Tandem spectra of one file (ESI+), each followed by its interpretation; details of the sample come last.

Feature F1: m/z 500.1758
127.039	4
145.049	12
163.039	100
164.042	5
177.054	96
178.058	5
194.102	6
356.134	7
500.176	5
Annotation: Ion formula probably C22H30NO12+. Eluted at 57 s.
Peak assignments: 500.176 C22H30NO12+ (precursor) | 356.134 C16H22NO8+ | 194.102 C7H16NO5+ | 177.054 C10H9O3+ | 163.039 C9H7O3+ | 145.049 C6H9O4+ | 127.039 C6H7O3+

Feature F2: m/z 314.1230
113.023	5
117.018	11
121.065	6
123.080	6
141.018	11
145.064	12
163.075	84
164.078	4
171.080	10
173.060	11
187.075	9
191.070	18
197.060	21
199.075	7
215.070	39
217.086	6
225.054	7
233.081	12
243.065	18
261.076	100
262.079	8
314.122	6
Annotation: Ion formula C14H20NO7+; adduct and structure open. Eluted at 87 s.
Peak assignments: 314.122 C14H20NO7+ (precursor) | 261.076 C14H13O5+ | 243.065 C14H11O4+ | 233.081 C13H13O4+ | 225.054 C14H9O3+ | 217.086 C13H13O3+ | 215.070 C13H11O3+ | 199.075 C13H11O2+ | 197.060 C13H9O2+ | 191.070 C11H11O3+ | 187.075 C12H11O2+ | 173.060 C11H9O2+ | 171.080 C12H11O+ | 163.075 C10H11O2+ | 145.064 C10H9O+ | 141.018 C6H5O4+ | 123.080 C8H11O+ | 121.065 C8H9O+ | 117.018 C4H5O4+ | 113.023 C5H5O3+

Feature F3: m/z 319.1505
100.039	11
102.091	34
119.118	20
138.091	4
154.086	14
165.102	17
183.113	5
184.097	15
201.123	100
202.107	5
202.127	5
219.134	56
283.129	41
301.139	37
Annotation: C13H23N2O7+; most likely C13H22N2O7 as [M+H]+. No structure assigned. Eluted at 100 s.
Peak assignments: 301.139 C13H21N2O6+ | 283.129 C13H19N2O5+ | 219.134 C9H19N2O4+ | 202.107 C9H16NO4+ | 201.123 C9H17N2O3+ | 184.097 C9H14NO3+ | 183.113 C9H15N2O2+ | 165.102 C9H13N2O+ | 154.086 C8H12NO2+ | 138.091 C8H12NO+ | 119.118 C5H15N2O+ | 102.091 C5H12NO+ | 100.039 C4H6NO2+
Candidates for C13H22N2O7 [M+H]+, with the chance of each: O=C(O)CCC(=O)NCCCCCN(O)C(=O)CCC(=O)O (in silico), p=16% | none of these, p=84%

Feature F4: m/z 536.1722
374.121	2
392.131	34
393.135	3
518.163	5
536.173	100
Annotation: C23H31NNaO12+; most likely C23H31NO12 as [M+Na]+. No structure assigned. Likely class: Organooxygen compounds. Eluted at 101 s.
Peak assignments: 536.173 C23H31NNaO12+ (precursor) | 518.163 C23H29NNaO11+ | 392.131 C17H23NNaO8+ | 374.121 C17H21NNaO7+
Candidates for C23H31NO12 [M+Na]+, with the chance of each: Methoxyhygromycin A, COC1C(O)C(O)C(NC(=O)C(C)=Cc2ccc(OC3OC(C(C)=O)C(O)C3O)c(O)c2)C(O)C1O, p=43% | CC(=O)C1OC(Oc2ccc(CC(C)C(=O)NC3C(O)C(O)C4OCOC4C3O)cc2O)C(O)C1O (in silico), p=4% | none of these, p=53%

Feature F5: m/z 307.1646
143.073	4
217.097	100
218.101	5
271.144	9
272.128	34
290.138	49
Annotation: Ion formula C16H23N2O4+; adduct and structure open. Likely class: Indoles and derivatives. Eluted at 112 s.
Peak assignments: 290.138 C16H20NO4+ | 272.128 C16H18NO3+ | 271.144 C16H19N2O2+ | 217.097 C12H13N2O2+

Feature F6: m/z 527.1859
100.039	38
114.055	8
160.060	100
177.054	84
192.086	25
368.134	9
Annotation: C23H31N2O12+; most likely C23H30N2O12 as [M+H]+. No structure assigned. Likely class: Organooxygen compounds. Eluted at 122 s.
Peak assignments: 368.134 C17H22NO8+ | 192.086 C7H14NO5+ | 177.054 C10H9O3+ | 160.060 C6H10NO4+ | 114.055 C5H8NO2+ | 100.039 C4H6NO2+
Candidates for C23H30N2O12 [M+H]+, with the chance of each: CC(=Cc1ccc(OC2OC(C(C)=NO)C(O)C2O)c(O)c1)C(=O)NC1C(O)C(O)C2OCOC2C1O, p=47% | none of these, p=53%

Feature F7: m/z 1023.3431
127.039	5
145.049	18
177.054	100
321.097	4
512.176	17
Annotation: Ion formula C46H59N2O24+; adduct and structure open. Likely class: Organooxygen compounds. Eluted at 125 s.
Peak assignments: 512.176 C23H30NO12+ | 321.097 C16H17O7+ | 177.054 C10H9O3+ | 145.049 C6H9O4+ | 127.039 C6H7O3+
Candidates for C23H29NO12 [2M+H]+, with the chance of each: Hygromycin A, CC(=O)C1OC(Oc2ccc(C=C(C)C(=O)NC3C(O)C(O)C4OCOC4C3O)cc2O)C(O)C1O, p=30% | CC(=O)C1OC(Oc2cc(C=C(C)C(=O)NC3C(O)C(O)C4OCOC4C3O)ccc2O)C(O)C1O, p=5% | none of these, p=65%

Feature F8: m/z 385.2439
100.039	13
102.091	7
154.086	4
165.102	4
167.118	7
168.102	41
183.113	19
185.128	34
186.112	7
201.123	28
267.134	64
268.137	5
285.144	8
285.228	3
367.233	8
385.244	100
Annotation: Ion formula C18H33N4O5+; adduct and structure open. Eluted at 133 s.
Peak assignments: 385.244 C18H33N4O5+ (precursor) | 367.233 C18H31N4O4+ | 285.228 C14H29N4O2+ | 285.144 C13H21N2O5+ | 267.134 C13H19N2O4+ | 201.123 C9H17N2O3+ | 186.112 C9H16NO3+ | 185.128 C9H17N2O2+ | 183.113 C9H15N2O2+ | 168.102 C9H14NO2+ | 167.118 C9H15N2O+ | 165.102 C9H13N2O+ | 154.086 C8H12NO2+ | 102.091 C5H12NO+ | 100.039 C4H6NO2+

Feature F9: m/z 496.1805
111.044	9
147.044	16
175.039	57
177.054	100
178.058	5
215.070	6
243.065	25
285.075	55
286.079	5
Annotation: Ion formula probably C23H30NO11+. Eluted at 133 s.
Peak assignments: 285.075 C16H13O5+ | 243.065 C14H11O4+ | 215.070 C13H11O3+ | 177.054 C10H9O3+ | 175.039 C10H7O3+ | 147.044 C9H7O2+ | 111.044 C6H7O2+

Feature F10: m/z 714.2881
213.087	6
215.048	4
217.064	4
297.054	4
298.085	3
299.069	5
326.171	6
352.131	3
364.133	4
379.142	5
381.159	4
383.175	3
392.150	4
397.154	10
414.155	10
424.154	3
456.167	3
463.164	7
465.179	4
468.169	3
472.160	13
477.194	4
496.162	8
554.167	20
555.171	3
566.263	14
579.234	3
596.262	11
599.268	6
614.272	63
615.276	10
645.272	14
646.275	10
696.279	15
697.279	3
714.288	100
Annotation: Ion C33H41FN7O10+; neutral C33H40FN7O10, RDBE 17; structure open. Eluted at 139 s.
Peak assignments: 714.288 C33H41FN7O10+ (precursor) | 696.279 C33H39FN7O9+ | 554.167 C26H25FN5O8+ | 397.154 C25H21N2O3+ | 383.175 C25H23N2O2+ | 381.159 C25H21N2O2+ | 364.133 C25H18NO2+ | 299.069 C13H8FN6O2+ | 298.085 C13H9FN7O+ | 217.064 C9H6FN6+ | 215.048 C9H4FN6+ | 213.087 C9H13N2O4+

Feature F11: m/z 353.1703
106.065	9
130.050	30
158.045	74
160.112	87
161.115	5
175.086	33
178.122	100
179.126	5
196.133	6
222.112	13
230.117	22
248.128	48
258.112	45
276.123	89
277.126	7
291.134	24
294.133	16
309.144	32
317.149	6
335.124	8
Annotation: Ion formula probably C17H25N2O6+. Eluted at 143 s.
Peak assignments: 317.149 C17H21N2O4+ | 309.144 C15H21N2O5+ | 294.133 C15H20NO5+ | 291.134 C15H19N2O4+ | 276.123 C15H18NO4+ | 258.112 C15H16NO3+ | 248.128 C14H18NO3+ | 230.117 C14H16NO2+ | 222.112 C12H16NO3+ | 196.133 C11H18NO2+ | 178.122 C11H16NO+ | 175.086 C10H11N2O+ | 160.112 C11H14N+ | 158.045 C6H8NO4+ | 130.050 C5H8NO3+ | 106.065 C7H8N+

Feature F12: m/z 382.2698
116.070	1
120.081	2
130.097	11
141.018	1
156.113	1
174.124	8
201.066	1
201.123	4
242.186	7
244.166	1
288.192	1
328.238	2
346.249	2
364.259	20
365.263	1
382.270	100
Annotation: C20H36N3O4+; most likely C20H35N3O4 as [M+H]+. No structure assigned. Eluted at 143 s.
Peak assignments: 382.270 C20H36N3O4+ (precursor) | 364.259 C20H34N3O3+ | 346.249 C20H32N3O2+ | 328.238 C20H30N3O+ | 288.192 C13H26N3O4+ | 244.166 C11H22N3O3+ | 242.186 C12H24N3O2+ | 201.123 C9H17N2O3+ | 201.066 C11H9N2O2+ | 174.124 C7H16N3O2+ | 156.113 C7H14N3O+ | 141.018 C6H5O4+ | 130.097 C5H12N3O+ | 120.081 C8H10N+ | 116.070 C5H10NO2+

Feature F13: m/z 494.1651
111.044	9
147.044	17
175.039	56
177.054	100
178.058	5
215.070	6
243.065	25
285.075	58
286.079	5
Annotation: Ion formula probably C23H28NO11+. Eluted at 144 s.
Peak assignments: 285.075 C16H13O5+ | 243.065 C14H11O4+ | 215.070 C13H11O3+ | 177.054 C10H9O3+ | 175.039 C10H7O3+ | 147.044 C9H7O2+ | 111.044 C6H7O2+

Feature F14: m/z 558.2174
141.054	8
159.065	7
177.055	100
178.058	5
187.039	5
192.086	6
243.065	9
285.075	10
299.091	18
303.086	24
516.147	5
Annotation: C25H36NO13+; most likely C25H32O13 as [M+NH4]+. No structure assigned. Eluted at 146 s.
Peak assignments: 303.086 C16H15O6+ | 299.091 C17H15O5+ | 285.075 C16H13O5+ | 243.065 C14H11O4+ | 192.086 C7H14NO5+ | 187.039 C11H7O3+ | 177.055 C10H9O3+ | 159.065 C7H11O4+ | 141.054 C7H9O3+

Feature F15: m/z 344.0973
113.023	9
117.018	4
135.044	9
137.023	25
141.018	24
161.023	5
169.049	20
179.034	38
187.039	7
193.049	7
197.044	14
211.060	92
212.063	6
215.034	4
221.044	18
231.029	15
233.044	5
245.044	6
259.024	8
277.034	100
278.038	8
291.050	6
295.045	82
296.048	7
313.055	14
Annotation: Ion formula C14H18NO9+; adduct and structure open. Eluted at 149 s.
Peak assignments: 313.055 C13H13O9+ | 295.045 C13H11O8+ | 291.050 C14H11O7+ | 277.034 C13H9O7+ | 259.024 C13H7O6+ | 245.044 C13H9O5+ | 233.044 C12H9O5+ | 231.029 C12H7O5+ | 221.044 C11H9O5+ | 215.034 C12H7O4+ | 211.060 C10H11O5+ | 197.044 C9H9O5+ | 193.049 C10H9O4+ | 187.039 C11H7O3+ | 179.034 C9H7O4+ | 169.049 C8H9O4+ | 161.023 C9H5O3+ | 141.018 C6H5O4+ | 137.023 C7H5O3+ | 135.044 C8H7O2+ | 117.018 C4H5O4+ | 113.023 C5H5O3+

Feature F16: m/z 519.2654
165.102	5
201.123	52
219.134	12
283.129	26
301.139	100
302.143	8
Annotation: C22H39N4O10+; most likely C22H38N4O10 as [M+H]+. No structure assigned. Likely class: Fatty Acyls. Eluted at 154 s.
Peak assignments: 301.139 C13H21N2O6+ | 283.129 C13H19N2O5+ | 219.134 C9H19N2O4+ | 201.123 C9H17N2O3+ | 165.102 C9H13N2O+
Candidates for C22H38N4O10 [M+H]+, with the chance of each: O=C(O)CCC(=O)NCCCCCN(O)C(=O)CCC(=O)NCCCCCN(O)C(=O)CCC(=O)O (in silico), p=22% | none of these, p=78%

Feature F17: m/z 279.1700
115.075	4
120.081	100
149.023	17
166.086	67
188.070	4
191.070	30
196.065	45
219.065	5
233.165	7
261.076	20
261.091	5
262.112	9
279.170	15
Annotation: C15H23N2O3+; most likely C15H22N2O3 as [M+H]+. No structure assigned. Likely class: Carboxylic acids and derivatives. Eluted at 155 s.
Peak assignments: 279.170 C15H23N2O3+ (precursor) | 233.165 C14H21N2O+ | 191.070 C11H11O3+ | 166.086 C9H12NO2+ | 149.023 C8H5O3+ | 120.081 C8H10N+ | 115.075 C6H11O2+

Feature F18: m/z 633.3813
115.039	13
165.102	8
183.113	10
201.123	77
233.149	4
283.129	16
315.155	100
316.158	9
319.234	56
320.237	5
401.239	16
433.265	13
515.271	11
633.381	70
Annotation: C28H53N6O10+; most likely C28H52N6O10 as [M+H]+. No structure assigned. Likely class: Fatty Acyls. Eluted at 157 s.
Peak assignments: 633.381 C28H53N6O10+ (precursor) | 515.271 C23H39N4O9+ | 433.265 C19H37N4O7+ | 319.234 C14H31N4O4+ | 315.155 C14H23N2O6+ | 283.129 C13H19N2O5+ | 233.149 C10H21N2O4+ | 201.123 C9H17N2O3+ | 183.113 C9H15N2O2+ | 165.102 C9H13N2O+ | 115.039 C5H7O3+

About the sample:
Sample origin: Streptomyces sp.
Acquired on: Q Exactive
Material: culture extract
Extract: methanol
Method: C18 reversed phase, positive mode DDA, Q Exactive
Medium: ISP-2 agar
Time: 14 days
Project: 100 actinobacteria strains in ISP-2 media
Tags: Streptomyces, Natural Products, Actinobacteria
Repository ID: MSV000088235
